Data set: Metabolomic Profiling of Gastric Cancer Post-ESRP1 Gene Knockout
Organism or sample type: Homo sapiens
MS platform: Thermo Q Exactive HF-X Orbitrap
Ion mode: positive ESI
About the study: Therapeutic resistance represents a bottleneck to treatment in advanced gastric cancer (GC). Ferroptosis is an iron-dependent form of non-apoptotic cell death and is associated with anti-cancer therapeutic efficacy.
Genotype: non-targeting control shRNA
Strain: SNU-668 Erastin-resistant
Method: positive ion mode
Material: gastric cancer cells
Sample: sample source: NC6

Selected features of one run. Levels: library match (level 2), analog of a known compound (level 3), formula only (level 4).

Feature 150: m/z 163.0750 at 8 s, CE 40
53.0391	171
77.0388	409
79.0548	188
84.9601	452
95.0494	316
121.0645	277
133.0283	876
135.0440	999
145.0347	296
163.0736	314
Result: Main product ions: 135.0440 C8H7O2+, 133.0283 C8H5O2+, 95.0494 C6H7O+, 77.0388 C6H5+. Ion formula C10H11O2+; adduct and structure open. (p = 0.99).
Chance of each structure for C10H12O3 [M+H-H2O]+: Ethyl 4-methoxybenzoate, CCOC(=O)c1ccc(OC)cc1 (0.20); not listed (0.80)

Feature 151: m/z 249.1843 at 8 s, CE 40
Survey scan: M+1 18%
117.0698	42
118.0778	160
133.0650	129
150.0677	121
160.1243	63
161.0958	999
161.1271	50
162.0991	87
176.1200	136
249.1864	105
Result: Peaks explained: 161.0958 C11H13O+, 133.0650 C9H9O+, 117.0698 C9H9+. Ion formula C16H25O2+; adduct and structure open. (p = 0.98)

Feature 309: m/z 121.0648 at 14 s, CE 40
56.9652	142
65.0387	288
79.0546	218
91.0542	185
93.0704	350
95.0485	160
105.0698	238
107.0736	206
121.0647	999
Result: Main product ions: 93.0704 C7H9+, 65.0387 C5H5+. Ion formula C8H9O+; adduct and structure open. (p = 0.98)

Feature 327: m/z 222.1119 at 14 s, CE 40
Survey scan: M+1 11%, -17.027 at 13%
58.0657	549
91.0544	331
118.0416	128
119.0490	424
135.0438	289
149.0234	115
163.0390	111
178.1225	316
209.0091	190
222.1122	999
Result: Fragment formulas: 119.0490 C8H7O+, 58.0657 C3H8N+. Ion formula C12H16NO3+; adduct and structure open. (p = 1.00).
Chance of each structure for C12H16NO3 [M]+: C[N+](C)(C)CC(=O)c1ccc(C(=O)O)cc1 (in silico) (0.14); C[N+](C)(C)C(C(=O)O)C(=O)c1ccccc1 (in silico) (0.03); not listed (0.83)

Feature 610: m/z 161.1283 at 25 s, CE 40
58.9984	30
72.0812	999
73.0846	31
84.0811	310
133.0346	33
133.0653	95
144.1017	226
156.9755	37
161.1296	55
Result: Main product ions: 144.1017 C7H14NO2+, 84.0811 C5H10N+, 72.0812 C4H10N+. Ion formula C7H17N2O2+; adduct and structure open. Class: Carboxylic acids and derivatives. (p = 1.00)

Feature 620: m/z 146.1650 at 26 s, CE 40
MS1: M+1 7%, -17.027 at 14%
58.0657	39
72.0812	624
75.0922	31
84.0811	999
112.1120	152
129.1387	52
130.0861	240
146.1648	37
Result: Neutral losses: H3N (ammonia) to 129.1387. Putatively spermidine (C7H19N3, [M+H]+): NCCCCNCCCN

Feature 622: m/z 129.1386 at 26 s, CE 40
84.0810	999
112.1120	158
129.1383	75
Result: Fragment formulas: 112.1120 C7H14N+, 84.0810 C5H10N+. Ion formula C7H17N2+; adduct and structure open. Class: Organonitrogen compounds. (p = 1.00).
Chance of each structure for C7H16N2 [M+H]+: 3-pyrrolidin-1-ylpropan-1-amine, NCCCN1CCCC1 (0.38); not listed (0.62)

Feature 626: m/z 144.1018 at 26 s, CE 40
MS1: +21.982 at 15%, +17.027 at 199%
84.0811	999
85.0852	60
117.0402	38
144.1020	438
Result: Ion formula C7H14NO2+; adduct and structure open. (p = 0.99)
